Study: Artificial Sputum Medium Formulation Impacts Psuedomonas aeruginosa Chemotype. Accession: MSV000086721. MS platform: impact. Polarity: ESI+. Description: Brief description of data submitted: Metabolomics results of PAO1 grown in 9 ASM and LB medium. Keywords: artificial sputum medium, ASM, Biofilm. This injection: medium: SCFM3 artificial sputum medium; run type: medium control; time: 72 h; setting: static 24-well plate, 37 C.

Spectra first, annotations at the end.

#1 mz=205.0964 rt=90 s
188.0706:26[C11H10NO2+ loss of NH3] 170.0603:13[C11H8NO+ loss of H2O + NH3] 159.0902:18[C10H11N2+ tryptophan immonium] 147.0627:6 146.0599:78[C9H8NO+ loss of C2H5NO] 145.0060:13 144.0806:46[C10H10N+ loss of CH3NO2] 143.0728:48 142.0660:20[C10H8N+ loss of CH5NO2] 132.0819:25 130.0645:15[C9H8N+ indolylmethyl (quinolinium)] 118.0649:100[C8H8N+ loss of C3H5NO2] 115.0537:22[C9H7+ loss of C2H6N2O2] 91.0559:9
#2 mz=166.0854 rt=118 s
135.0567:7 121.0851:10 121.0646:6[C8H9O+ loss of CH3NO] 120.0812:100[C8H10N+ phenylalanine immonium] 104.0521:7 103.0549:35[C8H7+ loss of CH5NO2] 95.0600:5 93.0722:7 82.9995:5
#3 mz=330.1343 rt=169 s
312.1207:6[C18H18NO4+ loss of H2O] 301.1844:6 287.1470:6 286.1462:33 241.1075:11 240.1019:65[C15H14NO2+ loss of C3H6O3] 227.0910:5[C11H15O5+] 217.0981:5 199.0965:10 198.0909:100[C13H12NO+] 194.0549:5 136.0624:7 99.9802:5 83.0667:8
#4 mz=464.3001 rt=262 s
428.2784:30[C26H38NO4+ loss of 2 H2O] 410.2695:27[C26H36NO3+ loss of 3 H2O] 354.2503:23 353.2477:60[C24H33O2+] 336.2400:42 335.2371:100[C24H31O+] 317.2272:45[C24H29+] 307.2404:23[C23H31+] 253.1587:28[C18H21O+] 243.1380:30[C16H19O2+] 227.1437:38[C16H19O+] 209.1326:23[C16H17+] 159.1161:20[C12H15+] 147.1179:21
#5 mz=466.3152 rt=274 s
430.2961:12[C26H40NO4+ loss of 2 H2O] 413.2886:32 412.2842:100[C26H38NO3+ loss of 3 H2O] 338.2567:27 337.2521:77[C24H33O+] 319.2412:38[C24H31+] 241.1934:12[C18H25+] 227.1427:42[C16H19O+] 225.1637:14[C17H21+] 213.1632:20[C16H21+] 211.1492:13[C16H19+] 209.1317:30[C16H17+] 199.1475:18[C15H19+] 158.0820:23[C7H12NO3+]
#6 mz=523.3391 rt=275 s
504.2638:22 470.3134:18 469.3038:44[C28H41N2O4+ loss of 3 H2O] 412.2855:25[C26H38NO3+] 395.2773:28 394.2738:81[C26H36NO2+] 366.2805:24[C25H36NO+] 338.2538:34 337.2527:100 319.2430:36 295.2439:13 199.1474:16[C15H19+] 133.0634:26[C9H9O+] 76.0398:16
#7 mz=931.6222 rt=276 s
931.6218:3[C52H87N2O12+ precursor] 468.3236:3 467.3189:17 466.3166:47[C26H44NO6+] 449.3097:10 448.3053:31[C26H42NO5+] 432.3004:5 431.2979:21 430.2941:71[C26H40NO4+] 414.2907:4 413.2875:25 412.2838:100[C26H38NO3+] 338.2548:4 337.2523:13[C24H33O+]
#8 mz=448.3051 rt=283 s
413.2895:31 412.2840:100[C26H38NO3+ loss of 2 H2O] 337.2524:92[C24H33O+] 319.2411:77[C24H31+] 227.1815:34 227.1431:55[C16H19O+] 225.1630:27[C17H21+] 213.1640:44[C16H21+] 209.1309:68[C16H17+] 199.1475:50[C15H19+] 183.1162:33[C14H15+] 173.1312:25[C13H17+] 159.1162:25[C12H15+] 158.0817:60[C7H12NO3+]
#9 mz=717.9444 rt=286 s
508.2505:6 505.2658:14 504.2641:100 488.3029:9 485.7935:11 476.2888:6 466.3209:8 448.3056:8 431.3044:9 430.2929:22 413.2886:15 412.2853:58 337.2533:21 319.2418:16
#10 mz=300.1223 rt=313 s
270.1047:1 269.0994:12 268.0959:100[C16H14NO3+ loss of CH4O] 241.2359:1 240.2316:11 213.1088:1 212.1062:8[C14H14NO+ loss of C3H4O3] 184.1116:4[C13H14N+]
#11 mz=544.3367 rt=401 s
544.3368:32[C26H52NNaO7P+ precursor] 486.2723:11 485.2635:47[C23H43NaO7P+ loss of C3H9N] 362.2738:3 361.2736:3 340.2933:14 339.2877:43 164.9924:3 147.9818:3 146.9819:100[C2H5NaO4P+] 135.1154:3 121.1028:4 97.1037:4 86.0972:8[C5H12N+]
#12 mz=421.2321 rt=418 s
421.2321:100[C18H39NaO7P+ precursor] 360.2540:4 322.1512:10 321.1435:58[C12H27NaO6P+] 222.0572:4 221.0551:34 220.9851:4 210.0766:3 203.0418:19 184.0742:6 157.0994:3 156.0780:5 155.0734:3 146.9814:36[C2H5NaO4P+]
#13 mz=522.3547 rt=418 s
522.3542:17[C26H53NO7P+ precursor] 504.3392:4 340.2945:4 339.2914:5 281.1284:3 232.0598:5 210.0788:5 185.0747:7 184.0728:100[C5H15NO4P+] 125.0010:6 104.1078:12[C5H14NO+] 95.0875:3 86.0959:7[C5H12N+] 60.0807:3
#14 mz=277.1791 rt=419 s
236.1723:17 235.1687:100[C15H23O2+ loss of C2H2O] 222.1197:9 221.1180:21[C13H17O3+ loss of C4H8] 217.1581:9[C15H21O+ loss of C2H4O2] 179.1045:38 177.0917:18[C11H13O2+] 165.0522:8 159.1186:21 149.0953:9[C10H13O+] 147.0797:9[C10H11O+] 131.0849:16[C10H11+] 105.0726:9 97.0300:8
#15 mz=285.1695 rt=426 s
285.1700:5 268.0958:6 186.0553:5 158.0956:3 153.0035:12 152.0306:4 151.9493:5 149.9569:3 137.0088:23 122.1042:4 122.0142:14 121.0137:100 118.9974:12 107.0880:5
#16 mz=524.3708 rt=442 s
524.3713:12[C26H55NO7P+ precursor] 522.6027:4 506.3604:6[C26H53NO6P+ loss of H2O] 341.3020:5[C21H41O3+] 258.1111:8 232.0600:4 186.0759:3 185.0767:6 184.0729:100[C5H15NO4P+] 125.0017:4 111.1201:3 105.1111:3 104.1073:23[C5H14NO+] 86.0969:11[C5H12N+]
#17 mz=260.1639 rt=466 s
260.1631:100[C16H22NO2+ precursor] 190.0902:7 189.0758:7 188.0709:16[C11H10NO2+ loss of C5H12] 176.0661:8 175.0624:38 175.0436:6 174.0539:7[C10H8NO2+ loss of C6H14] 173.1182:7 148.0733:7 134.0631:6 109.1028:7 98.9751:11 96.0926:6
#18 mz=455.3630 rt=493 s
440.3448:17 439.3386:49 438.3366:100[C29H44NO2+ loss of NH3] 393.3373:13 392.3286:15[C28H42N+ loss of CH5NO2] 383.3528:21 382.3480:71[C27H44N+ loss of C2H3NO2] 380.3302:14[C27H42N+ loss of C2H5NO2] 378.3165:34[C27H40N+ loss of C2H7NO2] 188.0728:17 184.0733:14 168.0798:24[C12H10N+] 144.0786:36 130.0665:19
#19 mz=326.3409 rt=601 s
326.3413:100[C21H44NO+ precursor] 284.2906:1 245.9603:1 214.2150:1[C13H28NO+] 210.0777:2 187.1879:3 186.2205:10[C12H28N+] 186.1847:28[C11H24NO+] 172.2053:12[C11H26N+] 170.1893:1[C11H24N+] 116.1055:2[C6H14NO+] 102.0919:2[C5H12NO+] 95.0869:2 85.1027:1
#20 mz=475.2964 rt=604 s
475.2978:2[C28H44O4P+ precursor] 420.2452:2 419.2345:11[C24H36O4P+ loss of C4H8] 365.1780:2 364.1751:24 363.1718:96[C20H28O4P+] 309.1163:3 308.1146:19 307.1087:100[C16H20O4P+] 296.9127:2 252.0508:12 251.0459:90[C12H12O4P+] 175.0151:4[C6H8O4P+] 147.1158:3
#21 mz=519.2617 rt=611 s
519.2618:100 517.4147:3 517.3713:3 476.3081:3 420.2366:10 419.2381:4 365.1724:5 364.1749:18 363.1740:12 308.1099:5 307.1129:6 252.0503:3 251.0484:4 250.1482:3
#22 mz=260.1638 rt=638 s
260.1633:100[C16H22NO2+ precursor] 203.0938:10 188.0703:7[C11H10NO2+ loss of C5H12] 175.0613:51 174.0517:6 172.0777:6 170.0969:10[C12H12N+ loss of C4H10O2] 146.0583:9 137.1022:11 133.0535:7 123.0820:5 122.1058:7
#23 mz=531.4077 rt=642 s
531.4069:5 363.1727:3 346.2114:5 345.2105:15[C18H33O4S+] 177.0218:5[C6H9O4S+] 127.1476:3 123.0105:4[C3H7O3S+] 113.1309:4 106.9968:5[C2H3O5+] 105.0006:100[C3H5O2S+] 85.1020:11[C6H13+] 74.0331:3 73.0290:5[C3H5O2+] 71.0879:4
#24 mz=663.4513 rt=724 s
663.4515:28[C42H64O4P+ precursor] 609.3942:6 608.3921:17 607.3870:46[C38H56O4P+ loss of C4H8] 553.3321:8 552.3289:28 551.3267:87[C34H48O4P+] 497.2722:10 496.2696:36 495.2645:100[C30H40O4P+] 440.2071:12 439.2019:33[C26H32O4P+] 384.1455:3 363.1719:4

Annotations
1 (205.0964): [M+H]+, C11H12N2O2, NC(Cc1c[nH]c2ccccc12)C(=O)O, Tryptophan [level 2]. Belongs to Organoheterocyclic compounds > Indoles and derivatives.
2 (166.0854): C9H11NO2, seen as [M+H]+; assigned to Phenylalanine, NC(Cc1ccccc1)C(=O)O. Likely class: Carboxylic acids and derivatives. Estimated probability 0.92.
Chance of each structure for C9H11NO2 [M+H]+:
  Phenylalanine, NC(Cc1ccccc1)C(=O)O 0.92
  none of these 0.08
3 (330.1343): Composition C18H20NO5+; not identified further.
4 (464.3001): Ion C26H42NO6+, likely [M+H]+ of C26H41NO6; structure open. Likely class: Steroids and steroid derivatives. Estimated probability 0.91.
Chance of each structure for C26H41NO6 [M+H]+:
  7-oxo-glycodeoxycholate, CC(CCC(=O)NCC(=O)O)C1CCC2C3C(=O)CC4CC(O)CCC4(C)C3CC(O)C12C 0.49
  none of these 0.51
5 (466.3152): Formula C26H43NO6, ion [M+H]+. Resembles glycocholic acid (CC(CCC(=O)NCC(=O)O)C1CCC2C3C(O)CC4CC(O)CCC4(C)C3CC(O)C12C) but not peak for peak; possibly an isomer. Class: Lipids and lipid-like molecules > Steroids and steroid derivatives.
6 (523.3391): Level 3: C28H46N2O7 | [M+H]+ | CC(CCC(=O)NCC(=O)NCC(=O)O)C1CCC2C3C(O)CC4CC(O)CCC4(C)C3CC(O)C12C or isomer
7 (931.6222): Composition C52H87N2O12+; not identified further. Likely class: Steroids and steroid derivatives. Estimated probability 1.00.
8 (448.3051): Composition C26H42NO5+; not identified further. Likely class: Steroids and steroid derivatives. Estimated probability 1.00.
9 (717.9444): No confident match or formula.
10 (300.1223): Ion C17H18NO4+, likely [M+H]+ of C17H17NO4; structure open.
Chance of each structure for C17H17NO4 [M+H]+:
  COC(=O)c1cc2cc3c4c(c2oc1=O)CCCN4CCC3 (in silico) 0.21
  none of these 0.79
11 (544.3367): Ion C26H52NNaO7P+, likely [M+Na]+ of C26H52NO7P; structure open. Likely class: Glycerophospholipids.
12 (421.2321): Ion C18H39NaO7P+, likely [M+Na]+ of C18H39O7P; structure open. Likely class: Organic phosphoric acids and derivatives. Estimated probability 0.95.
Chance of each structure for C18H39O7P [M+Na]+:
  Tri(butoxyethyl)phosphate, CCCCOCCOP(=O)(OCCOCCCC)OCCOCCCC 0.16
  none of these 0.84
13 (522.3547): Level 3: LPC 18:1 | C26H52NO7P | [M+H]+. The chain is known only by its carbons and double bonds.
14 (277.1791): Composition C17H25O3+; not identified further.
15 (285.1695): Unassigned.
16 (524.3708): LPC 18:0, C26H54NO7P, [M+H]+; lysophosphatidylcholine by its class-specific fragments.
17 (260.1639): Ion C16H22NO2+, likely [M+H]+ of C16H21NO2; structure open. Likely class: Quinolines and derivatives.
Chance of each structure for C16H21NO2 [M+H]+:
  2-heptyl-3-hydroxy-4(1H)-Quinolone, CCCCCCCc1nc2ccccc2c(O)c1O 0.18
  2-heptan-2-yl-3-hydroxy-1H-quinolin-4-one, CCCCCC(C)c1[nH]c2ccccc2c(=O)c1O 0.04
  none of these 0.78
18 (455.3630): Ion C29H47N2O2+, likely [M+H]+ of C29H46N2O2; structure open.
Chance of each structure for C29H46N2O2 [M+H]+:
  CCCCCCCCCCCCCCCCCC1NC(C(=O)O)Cc2c1[nH]c1ccccc21 (in silico) 0.20
  none of these 0.80
19 (326.3409): Ion C21H44NO+, likely [M+H]+ of C21H43NO; structure open. Likely class: Fatty Acyls. Estimated probability 0.92.
Chance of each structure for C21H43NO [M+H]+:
  N-decyl-N-methyldecanamide, CCCCCCCCCCN(C)C(=O)CCCCCCCCC 0.49
  N-decylundecanamide, CCCCCCCCCCNC(=O)CCCCCCCCCC 0.19
  none of these 0.32
20 (475.2964): Ion C28H44O4P+, likely [M+H]+ of C28H43O4P; structure open. Likely class: Organic phosphoric acids and derivatives. Estimated probability 0.90.
Chance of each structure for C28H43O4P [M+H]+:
  bis(2,4-ditert-butylphenyl) hydrogen phosphate, CC(C)(C)c1ccc(OP(=O)(O)Oc2ccc(C(C)(C)C)cc2C(C)(C)C)c(C(C)(C)C)c1 0.30
  bis(2,6-ditert-butylphenyl) hydrogen phosphate, CC(C)(C)c1cccc(C(C)(C)C)c1OP(=O)(O)Oc1c(C(C)(C)C)cccc1C(C)(C)C 0.07
  CC(C)(C)CC(C)(C)c1ccc(OP(=O)(O)Oc2ccc(C(C)(C)CC(C)(C)C)cc2)cc1 0.04
  bis(3,5-ditert-butylphenyl) hydrogen phosphate, CC(C)(C)c1cc(OP(=O)(O)Oc2cc(C(C)(C)C)cc(C(C)(C)C)c2)cc(C(C)(C)C)c1 0.03
  none of these 0.56
21 (519.2617): No confident match or formula.
22 (260.1638): Ion C16H22NO2+, likely [M+H]+ of C16H21NO2; structure open. Likely class: Quinolines and derivatives. Estimated probability 0.95.
Chance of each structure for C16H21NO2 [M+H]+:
  2-heptyl-3-hydroxy-4(1H)-Quinolone, CCCCCCCc1nc2ccccc2c(O)c1O 0.45
  3-hexyl-5-methoxy-2H-isoquinolin-1-one, CCCCCCc1cc2c(OC)cccc2c(=O)[nH]1 0.04
  none of these 0.51
23 (531.4077): Ion C30H59O5S+, likely [M+H]+ of C30H58O5S; structure open. Likely class: Carboxylic acids and derivatives. Estimated probability 0.97.
Chance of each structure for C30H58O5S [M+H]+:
  Didodecyl 3,3'-sulphinylbispropionate, CCCCCCCCCCCCOC(=O)CC[S+]([O-])CCC(=O)OCCCCCCCCCCCC 0.44
  CCCCCCCCCCCCOC(=O)CCSCCC(=O)OCCCCCCC(O)CCCCC 0.04
  CCCCCCCCCCCCOC(=O)CCSCC(O)C(=O)OCCCCCCCCCCCC 0.03
  CCCCCCCCCCCCOC(=O)CCSCCC(=O)OCCCCCCCCCCCCO (in silico) 0.03
  none of these 0.46
24 (663.4513): Neutral formula C42H63O4P ([M+H]+); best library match Tris(2,4-di-tert-butylphenyl)phosphate, SMILES CC(C)(C)c1ccc(OP(=O)(Oc2ccc(C(C)(C)C)cc2C(C)(C)C)Oc2ccc(C(C)(C)C)cc2C(C)(C)C)c(C(C)(C)C)c1. Compound class: Organic phosphoric acids and derivatives.
